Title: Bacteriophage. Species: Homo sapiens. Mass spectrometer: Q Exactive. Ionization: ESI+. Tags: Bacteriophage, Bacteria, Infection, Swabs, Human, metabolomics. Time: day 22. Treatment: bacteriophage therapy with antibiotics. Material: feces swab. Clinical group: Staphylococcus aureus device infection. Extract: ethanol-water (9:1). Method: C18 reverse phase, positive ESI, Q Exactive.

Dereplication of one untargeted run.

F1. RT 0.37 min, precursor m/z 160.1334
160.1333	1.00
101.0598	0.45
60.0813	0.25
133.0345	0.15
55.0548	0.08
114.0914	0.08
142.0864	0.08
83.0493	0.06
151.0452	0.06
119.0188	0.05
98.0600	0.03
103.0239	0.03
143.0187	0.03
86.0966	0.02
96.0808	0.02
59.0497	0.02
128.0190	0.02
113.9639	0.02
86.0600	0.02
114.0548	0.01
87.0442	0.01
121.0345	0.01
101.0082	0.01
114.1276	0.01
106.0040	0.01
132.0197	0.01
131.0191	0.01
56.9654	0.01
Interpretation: Composition C8H18NO2+; not identified further. Confidence 1.00.
Annotated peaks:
- 55.0548 C4H7+
- 59.0497 C3H7O+
- 60.0813 C3H10N+
- 83.0493 C5H7O+ (loss of C3H11NO)
- 86.0966 C5H12N+ (loss of C3H6O2)
- 96.0808 C6H10N+ (loss of C2H8O2)
- 98.0600 C5H8NO+ (loss of C3H10O)
- 101.0598 C5H9O2+ (loss of C3H9N)
- 114.0914 C6H12NO+ (loss of C2H6O)
- 160.1333 precursor

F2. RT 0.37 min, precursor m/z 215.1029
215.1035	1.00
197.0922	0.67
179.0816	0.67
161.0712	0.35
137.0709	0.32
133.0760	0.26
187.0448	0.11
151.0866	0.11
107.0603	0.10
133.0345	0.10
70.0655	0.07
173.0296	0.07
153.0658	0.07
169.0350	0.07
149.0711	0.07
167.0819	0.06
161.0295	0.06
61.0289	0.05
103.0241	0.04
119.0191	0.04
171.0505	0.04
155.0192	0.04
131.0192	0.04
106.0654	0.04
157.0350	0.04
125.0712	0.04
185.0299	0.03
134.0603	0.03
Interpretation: Likely formula C9H14N2O4 ([M+H]+, ion C9H15N2O4+). Confidence 0.95.
Annotated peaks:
- 61.0289 C2H5O2+
- 70.0655 C4H8N+
- 106.0654 C7H8N+
- 107.0603 C6H7N2+
- 125.0712 C6H9N2O+ (loss of C3H6O3)
- 133.0760 C8H9N2+ (loss of CH6O4)
- 134.0603 C8H8NO+ (loss of CH7NO3)
- 137.0709 C7H9N2O+ (loss of C2H6O3)
- 149.0711 C8H9N2O+ (loss of CH6O3)
- 151.0866 C8H11N2O+ (loss of CH2O2 + H2O)
- 153.0658 C7H9N2O2+ (loss of C2H6O2)
- 161.0712 C9H9N2O+ (loss of 3 H2O)
- 167.0819 C8H11N2O2+ (loss of CH4O2)
- 179.0816 C9H11N2O2+ (loss of 2 H2O)
- 197.0922 C9H13N2O3+ (loss of H2O)
- 215.1035 precursor

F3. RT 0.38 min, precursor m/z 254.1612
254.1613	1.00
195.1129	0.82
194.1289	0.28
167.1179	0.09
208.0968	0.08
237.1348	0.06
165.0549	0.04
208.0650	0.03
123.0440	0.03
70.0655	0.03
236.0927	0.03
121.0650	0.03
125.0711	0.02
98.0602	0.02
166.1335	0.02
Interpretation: Composition C11H20N5O2+; not identified further. Likely class: Carboxylic acids and derivatives. Confidence 1.00.
Annotated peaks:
- 167.1179 C9H15N2O+ (loss of C2H5N3O)
- 194.1289 C10H16N3O+ (loss of CH4N2O)
- 195.1129 C10H15N2O2+ (loss of CH5N3)
- 237.1348 C11H17N4O2+ (loss of NH3)
- 254.1613 precursor

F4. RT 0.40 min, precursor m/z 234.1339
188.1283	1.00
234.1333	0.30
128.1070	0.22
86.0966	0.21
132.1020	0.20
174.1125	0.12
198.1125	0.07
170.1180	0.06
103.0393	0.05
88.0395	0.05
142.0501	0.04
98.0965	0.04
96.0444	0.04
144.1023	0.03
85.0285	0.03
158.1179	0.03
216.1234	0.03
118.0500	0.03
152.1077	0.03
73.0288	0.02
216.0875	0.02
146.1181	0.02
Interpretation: Likely formula C10H19NO5 ([M+H]+, ion C10H20NO5+). Likely class: Carboxylic acids and derivatives. Confidence 0.96.
Annotated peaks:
- 86.0966 C5H12N+
- 88.0395 C3H6NO2+
- 103.0393 C4H7O3+
- 128.1070 C7H14NO+
- 132.1020 C6H14NO2+
- 170.1180 C9H16NO2+ (loss of CH2O2 + H2O)
- 174.1125 C8H16NO3+ (loss of C2H4O2)
- 188.1283 C9H18NO3+ (loss of CH2O2)
- 198.1125 C10H16NO3+ (loss of 2 H2O)
- 234.1333 precursor
Structure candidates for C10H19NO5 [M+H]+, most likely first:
- CC(C)CC(NCC(O)CC(=O)O)C(=O)O (in silico), p=0.16
- CC(C)CC(NCCC(O)C(=O)O)C(=O)O, p=0.11
- not listed, p=0.73

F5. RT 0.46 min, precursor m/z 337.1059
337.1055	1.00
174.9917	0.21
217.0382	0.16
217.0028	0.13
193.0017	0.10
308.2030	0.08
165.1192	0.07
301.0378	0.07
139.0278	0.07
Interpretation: Not annotated.

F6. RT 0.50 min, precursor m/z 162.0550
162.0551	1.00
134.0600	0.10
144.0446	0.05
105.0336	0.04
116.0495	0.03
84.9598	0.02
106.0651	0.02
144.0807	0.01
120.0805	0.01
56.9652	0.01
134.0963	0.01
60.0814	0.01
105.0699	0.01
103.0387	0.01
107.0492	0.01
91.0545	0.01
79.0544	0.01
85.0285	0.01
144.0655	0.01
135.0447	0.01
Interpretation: Likely formula C9H7NO2 ([M+H]+, ion C9H8NO2+). Confidence 0.94.
Annotated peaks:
- 79.0544 C6H7+ (loss of C3HNO2)
- 85.0285 C4H5O2+ (loss of C5H3N)
- 91.0545 C7H7+ (loss of C2HNO2)
- 105.0336 C7H5O+ (loss of C2H3NO)
- 106.0651 C7H8N+ (loss of C2O2)
- 107.0492 C7H7O+ (loss of C2HNO)
- 116.0495 C8H6N+ (loss of CH2O2)
- 134.0600 C8H8NO+ (loss of CO)
- 135.0447 C8H7O2+ (loss of HCN)
- 144.0446 C9H6NO+ (loss of H2O)
- 162.0551 precursor
Structure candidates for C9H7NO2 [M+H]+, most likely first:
- 3-hydroxy-1H-quinolin-2-one, O=c1[nH]c2ccccc2cc1O, p=0.21
- quinoline-2,6-diol, Oc1ccc2nc(O)ccc2c1, p=0.04
- 2,8-Quinolinediol, O=c1ccc2cccc(O)c2[nH]1, p=0.03
- not listed, p=0.72

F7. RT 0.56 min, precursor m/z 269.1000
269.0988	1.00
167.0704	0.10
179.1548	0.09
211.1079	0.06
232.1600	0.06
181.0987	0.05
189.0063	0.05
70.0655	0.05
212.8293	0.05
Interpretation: Unknown.

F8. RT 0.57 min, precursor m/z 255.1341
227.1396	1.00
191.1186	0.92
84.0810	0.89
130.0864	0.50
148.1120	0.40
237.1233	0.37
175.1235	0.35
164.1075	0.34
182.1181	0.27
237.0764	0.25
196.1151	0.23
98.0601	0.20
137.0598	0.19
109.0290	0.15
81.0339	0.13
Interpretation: Composition C12H19N2O4+; not identified further. Confidence 0.99.
Annotated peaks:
- 81.0339 C5H5O+
- 84.0810 C5H10N+
- 98.0601 C5H8NO+
- 109.0290 C6H5O2+
- 130.0864 C6H12NO2+
- 137.0598 C8H9O2+
- 148.1120 C10H14N+
- 164.1075 C10H14NO+ (loss of C2H5NO3)
- 175.1235 C11H15N2+ (loss of CH4O4)
- 182.1181 C10H16NO2+ (loss of C2H3NO2)
- 191.1186 C11H15N2O+ (loss of CH2O2 + H2O)
- 227.1396 C11H19N2O3+ (loss of CO)
- 237.1233 C12H17N2O3+ (loss of H2O)
Structure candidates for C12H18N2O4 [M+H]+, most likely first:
- Furosine, NC(CCCCNCC(=O)c1ccco1)C(=O)O, p=0.06
- pyrraline, NC(CCCCn1c(C=O)ccc1CO)C(=O)O, p=0.04
- not listed, p=0.90

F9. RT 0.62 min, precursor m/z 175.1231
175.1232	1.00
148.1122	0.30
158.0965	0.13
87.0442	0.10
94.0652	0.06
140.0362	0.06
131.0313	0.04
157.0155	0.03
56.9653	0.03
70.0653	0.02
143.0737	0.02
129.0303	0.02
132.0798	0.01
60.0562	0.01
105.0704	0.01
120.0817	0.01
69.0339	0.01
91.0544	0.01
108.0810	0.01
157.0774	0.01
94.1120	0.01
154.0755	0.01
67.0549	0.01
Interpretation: Composition C11H15N2+; not identified further. May be an in-source fragment. Confidence 0.96.
Annotated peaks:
- 70.0653 C4H8N+
- 94.0652 C6H8N+ (loss of C5H7N)
- 105.0704 C8H9+ (loss of C3H6N2)
- 120.0817 C8H10N+ (loss of C3H5N)
- 148.1122 C10H14N+ (loss of HCN)
- 158.0965 C11H12N+ (loss of NH3)
- 175.1232 precursor

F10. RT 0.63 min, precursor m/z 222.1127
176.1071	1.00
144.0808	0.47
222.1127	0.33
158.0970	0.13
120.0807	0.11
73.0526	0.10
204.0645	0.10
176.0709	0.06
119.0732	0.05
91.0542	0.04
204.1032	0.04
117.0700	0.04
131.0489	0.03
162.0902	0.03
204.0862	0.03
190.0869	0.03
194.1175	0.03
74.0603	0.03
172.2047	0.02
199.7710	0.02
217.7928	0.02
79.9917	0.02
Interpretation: Composition C12H16NO3+; not identified further. Confidence 1.00.
Annotated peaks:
- 91.0542 C7H7+
- 120.0807 C8H10N+
- 144.0808 C10H10N+ (loss of C2H6O3)
- 158.0970 C11H12N+ (loss of CH2O2 + H2O)
- 176.0709 C10H10NO2+ (loss of C2H6O)
- 176.1071 C11H14NO+ (loss of CH2O2)
- 222.1127 precursor
Structure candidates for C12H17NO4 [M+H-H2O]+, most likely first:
- CC(NC(Cc1ccccc1)C(=O)O)C(O)O, p=0.18
- not listed, p=0.82

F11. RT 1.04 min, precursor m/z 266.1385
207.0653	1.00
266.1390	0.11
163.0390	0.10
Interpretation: Composition C14H20NO4+; not identified further. Confidence 0.99.
Annotated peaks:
- 163.0390 C9H7O3+
- 207.0653 C11H11O4+ (loss of C3H9N)
- 266.1390 precursor

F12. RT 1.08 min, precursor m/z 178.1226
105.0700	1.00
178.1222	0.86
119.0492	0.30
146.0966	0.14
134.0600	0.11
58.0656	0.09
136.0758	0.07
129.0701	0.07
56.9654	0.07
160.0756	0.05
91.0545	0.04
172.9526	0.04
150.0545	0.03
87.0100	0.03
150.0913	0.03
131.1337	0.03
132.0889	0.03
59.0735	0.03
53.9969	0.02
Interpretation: Likely formula C11H15NO ([M+H]+, ion C11H16NO+). Confidence 0.95.
Annotated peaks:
- 58.0656 C3H8N+
- 91.0545 C7H7+ (loss of C4H9NO)
- 105.0700 C8H9+ (loss of C3H7NO)
- 119.0492 C8H7O+ (loss of C3H9N)
- 129.0701 C10H9+ (loss of CH7NO)
- 134.0600 C8H8NO+ (loss of C3H8)
- 136.0758 C8H10NO+ (loss of C3H6)
- 146.0966 C10H12N+ (loss of CH4O)
- 178.1222 precursor

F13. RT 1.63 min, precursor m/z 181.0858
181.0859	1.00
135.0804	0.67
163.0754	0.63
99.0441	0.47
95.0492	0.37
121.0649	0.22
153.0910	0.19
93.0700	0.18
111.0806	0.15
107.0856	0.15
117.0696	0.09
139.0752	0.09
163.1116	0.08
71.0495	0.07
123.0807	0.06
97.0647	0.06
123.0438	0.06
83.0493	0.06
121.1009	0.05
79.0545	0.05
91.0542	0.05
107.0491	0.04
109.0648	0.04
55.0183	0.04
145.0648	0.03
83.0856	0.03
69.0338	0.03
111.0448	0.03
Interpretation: Level 3: related to the [M+H-H2O]+ ion of 3,4-dihydroxyphenylglycol, OCC(O)c1ccc(O)c(O)c1, with +C2H4 (+28.0313 Da). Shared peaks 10, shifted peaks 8. That gives C10H13O3+. The link is tentative.
Annotated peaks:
- 79.0545 C6H7+
- 83.0493 C5H7O+ (loss of C5H6O2)
- 93.0700 C7H9+ (loss of C3H4O3)
- 95.0492 C6H7O+ (loss of C4H6O2)
- 97.0647 C6H9O+ (loss of C4H4O2)
- 107.0491 C7H7O+ (loss of C3H6O2)
- 107.0856 C8H11+ (loss of C2H2O3)
- 111.0448 C6H7O2+ (loss of C4H6O)
- 111.0806 C7H11O+ (loss of C3H2O2)
- 121.0649 C8H9O+ (loss of C2H4O2)
- 123.0438 C7H7O2+ (loss of C3H6O)
- 123.0807 C8H11O+ (loss of C2H2O2)
- 135.0804 C9H11O+ (loss of CH2O2)
- 139.0752 C8H11O2+ (loss of C2H2O)
- 153.0910 C9H13O2+ (loss of CO)
- 163.0754 C10H11O2+ (loss of H2O)
- 181.0859 precursor

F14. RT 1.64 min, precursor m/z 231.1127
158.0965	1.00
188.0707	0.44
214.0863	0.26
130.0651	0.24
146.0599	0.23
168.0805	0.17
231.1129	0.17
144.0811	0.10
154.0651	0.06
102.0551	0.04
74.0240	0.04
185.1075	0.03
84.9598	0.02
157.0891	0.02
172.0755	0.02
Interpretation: Neutral formula C13H14N2O2 ([M+H]+); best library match Tetrahydroharman-3-carboxylic acid, SMILES CC1NC(C(=O)O)Cc2c1[nH]c1ccccc21.
Annotated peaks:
- 74.0240 C2H4NO2+
- 102.0551 C4H8NO2+
- 130.0651 C9H8N+ indolylmethyl (quinolinium)
- 144.0811 C10H10N+ (loss of C3H5NO2)
- 146.0599 C9H8NO+ (loss of C4H7NO)
- 154.0651 C11H8N+ (loss of C2H7NO2)
- 158.0965 C11H12N+ (loss of C2H3NO2)
- 168.0805 C12H10N+ (loss of CH5NO2)
- 172.0755 C11H10NO+ (loss of C2H5NO)
- 185.1075 C12H13N2+ (loss of CH2O2)
- 188.0707 C11H10NO2+ (loss of C2H5N)
- 214.0863 C13H12NO2+ (loss of NH3)
- 231.1129 precursor

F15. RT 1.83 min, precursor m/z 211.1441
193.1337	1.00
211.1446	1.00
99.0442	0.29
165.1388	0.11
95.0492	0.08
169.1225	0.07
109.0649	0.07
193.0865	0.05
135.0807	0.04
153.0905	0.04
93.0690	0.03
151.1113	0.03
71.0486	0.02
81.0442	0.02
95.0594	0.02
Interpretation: Likely formula C11H18N2O2 ([M+H]+, ion C11H19N2O2+). Confidence 0.99.
Annotated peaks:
- 95.0492 C6H7O+
- 99.0442 C5H7O2+
- 109.0649 C7H9O+
- 135.0807 C9H11O+ (loss of C2H8N2O)
- 165.1388 C10H17N2+ (loss of CH2O2)
- 169.1225 C10H17O2+ (loss of CH2N2)
- 193.1337 C11H17N2O+ (loss of H2O)
- 211.1446 precursor
Structure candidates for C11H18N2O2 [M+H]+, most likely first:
- 8-(1H-imidazol-5-yl)octanoic acid, O=C(O)CCCCCCCc1cnc[nH]1, p=0.49
- not listed, p=0.51

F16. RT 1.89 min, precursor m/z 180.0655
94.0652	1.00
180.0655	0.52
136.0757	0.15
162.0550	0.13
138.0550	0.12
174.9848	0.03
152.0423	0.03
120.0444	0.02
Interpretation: Level 2: 4-Acetamidobenzoic acid | C9H9NO3 | [M+H]+ | CC(=O)Nc1ccc(C(=O)O)cc1.
Annotated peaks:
- 94.0652 C6H8N+ (loss of C3H2O3)
- 120.0444 C7H6NO+ (loss of C2H4O2)
- 136.0757 C8H10NO+ (loss of CO2)
- 138.0550 C7H8NO2+ (loss of C2H2O)
- 162.0550 C9H8NO2+ (loss of H2O)
- 180.0655 precursor

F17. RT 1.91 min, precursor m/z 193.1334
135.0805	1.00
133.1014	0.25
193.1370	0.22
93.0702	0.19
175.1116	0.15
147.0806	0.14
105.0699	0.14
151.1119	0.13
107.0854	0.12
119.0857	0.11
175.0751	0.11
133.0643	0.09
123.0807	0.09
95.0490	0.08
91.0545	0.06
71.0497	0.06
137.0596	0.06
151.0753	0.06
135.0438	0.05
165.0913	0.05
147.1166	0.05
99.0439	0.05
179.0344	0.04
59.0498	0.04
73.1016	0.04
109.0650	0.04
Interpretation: Composition C11H17N2O+; not identified further. Confidence 0.99.
Annotated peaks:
- 59.0498 C3H7O+
- 71.0497 C4H7O+
- 91.0545 C7H7+
- 93.0702 C7H9+
- 95.0490 C6H7O+ (loss of C5H10N2)
- 105.0699 C8H9+ (loss of C3H8N2O)
- 107.0854 C8H11+ (loss of C3H6N2O)
- 119.0857 C9H11+ (loss of C2H6N2O)
- 123.0807 C8H11O+ (loss of C3H6N2)
- 133.0643 C9H9O+ (loss of C2H8N2)
- 133.1014 C10H13+ (loss of CH4N2O)
- 135.0805 C9H11O+ (loss of C2H6N2)
- 147.0806 C10H11O+ (loss of CH6N2)
- 151.1119 C10H15O+ (loss of CH2N2)

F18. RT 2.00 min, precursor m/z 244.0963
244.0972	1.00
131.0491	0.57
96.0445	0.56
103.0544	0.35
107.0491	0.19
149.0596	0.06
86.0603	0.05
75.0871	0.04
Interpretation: Composition C14H14NO3+; not identified further. Likely class: Phenylpropanoic acids. Confidence 0.94.
Annotated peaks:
- 86.0603 C4H8NO+
- 96.0445 C5H6NO+
- 103.0544 C8H7+
- 107.0491 C7H7O+
- 131.0491 C9H7O+
- 149.0596 C9H9O2+ (loss of C5H5NO)
- 244.0972 precursor
Structure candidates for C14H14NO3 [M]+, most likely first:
- 2-(3-hydroxypyridin-1-ium-1-yl)-3-phenylpropanoate, O=C(O)C(Cc1ccccc1)[n+]1cccc(O)c1, p=0.30
- not listed, p=0.70

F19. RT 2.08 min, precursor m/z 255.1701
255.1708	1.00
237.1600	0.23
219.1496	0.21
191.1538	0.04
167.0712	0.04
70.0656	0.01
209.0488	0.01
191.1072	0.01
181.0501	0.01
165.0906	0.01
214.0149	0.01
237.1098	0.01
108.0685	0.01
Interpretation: Likely formula C13H22N2O3 ([M+H]+, ion C13H23N2O3+). Confidence 0.71.
Annotated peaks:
- 70.0656 C4H8N+
- 167.0712 C9H11O3+ (loss of C4H12N2)
- 191.1072 C12H15O2+ (loss of CH8N2O)
- 191.1538 C12H19N2+ (loss of CH2O2 + H2O)
- 219.1496 C13H19N2O+ (loss of 2 H2O)
- 237.1600 C13H21N2O2+ (loss of H2O)
- 255.1708 precursor
Structure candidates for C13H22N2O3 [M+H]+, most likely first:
- O=C(O)CCCCCCCCC(O)c1cnc[nH]1 (in silico), p=0.11
- not listed, p=0.89

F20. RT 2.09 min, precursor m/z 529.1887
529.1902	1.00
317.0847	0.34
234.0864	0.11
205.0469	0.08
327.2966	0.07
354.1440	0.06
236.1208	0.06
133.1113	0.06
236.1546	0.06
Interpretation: Likely formula C22H34O13 ([M+Na]+, ion C22H34NaO13+). Confidence 0.92.
Annotated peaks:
- 205.0469 C9H10NaO4+
- 234.0864 C11H15NaO4+•
- 317.0847 C11H18NaO9+
- 529.1902 precursor

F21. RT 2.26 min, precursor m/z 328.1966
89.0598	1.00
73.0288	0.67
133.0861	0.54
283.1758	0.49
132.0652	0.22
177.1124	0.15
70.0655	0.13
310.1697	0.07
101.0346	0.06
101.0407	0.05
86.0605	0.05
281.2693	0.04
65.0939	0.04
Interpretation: Composition C13H30NO8+; not identified further. Confidence 0.99.
Annotated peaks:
- 73.0288 C3H5O2+
- 89.0598 C4H9O2+
- 133.0861 C6H13O3+
- 177.1124 C8H17O4+
- 283.1758 C12H27O7+ (loss of CH3NO)

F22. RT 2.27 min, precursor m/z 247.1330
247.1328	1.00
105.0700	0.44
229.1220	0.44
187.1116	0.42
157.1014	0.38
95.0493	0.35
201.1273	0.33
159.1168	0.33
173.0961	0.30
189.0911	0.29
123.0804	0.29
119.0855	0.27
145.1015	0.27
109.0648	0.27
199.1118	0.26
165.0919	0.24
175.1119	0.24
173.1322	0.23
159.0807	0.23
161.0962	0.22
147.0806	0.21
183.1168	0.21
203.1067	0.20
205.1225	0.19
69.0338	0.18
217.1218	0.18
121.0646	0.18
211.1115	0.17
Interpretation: Composition C15H19O3+; not identified further. Confidence 1.00.
Annotated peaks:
- 69.0338 C4H5O+
- 95.0493 C6H7O+
- 105.0700 C8H9+
- 109.0648 C7H9O+
- 119.0855 C9H11+
- 121.0646 C8H9O+
- 123.0804 C8H11O+
- 145.1015 C11H13+
- 147.0806 C10H11O+
- 157.1014 C12H13+ (loss of C3H6O3)
- 159.0807 C11H11O+ (loss of C4H8O2)
- 159.1168 C12H15+ (loss of C3H4O3)
- 161.0962 C11H13O+ (loss of C4H6O2)
- 165.0919 C10H13O2+ (loss of C5H6O)
- 173.0961 C12H13O+ (loss of C3H6O2)
- 173.1322 C13H17+ (loss of C2H2O3)
- 175.1119 C12H15O+ (loss of C3H4O2)
- 183.1168 C14H15+ (loss of CH2O2 + H2O)
- 187.1116 C13H15O+ (loss of C2H4O2)
- 189.0911 C12H13O2+ (loss of C3H6O)
- 199.1118 C14H15O+ (loss of CH4O2)
- 201.1273 C14H17O+ (loss of CH2O2)
- 203.1067 C13H15O2+ (loss of C2H4O)
- 205.1225 C13H17O2+ (loss of C2H2O)
- 211.1115 C15H15O+ (loss of 2 H2O)
- 217.1218 C14H17O2+ (loss of CH2O)
- 229.1220 C15H17O2+ (loss of H2O)
- 247.1328 precursor
Structure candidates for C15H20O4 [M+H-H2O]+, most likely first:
- Trichothecolon, CC1=CC2OC3CC(O)C(C)(C2(C)CC1=O)C31CO1, p=0.06
- CC1=CC2OC3CC(O)C(C)(C34CO4)C2(C)C2OC12, p=0.05
- not listed, p=0.89
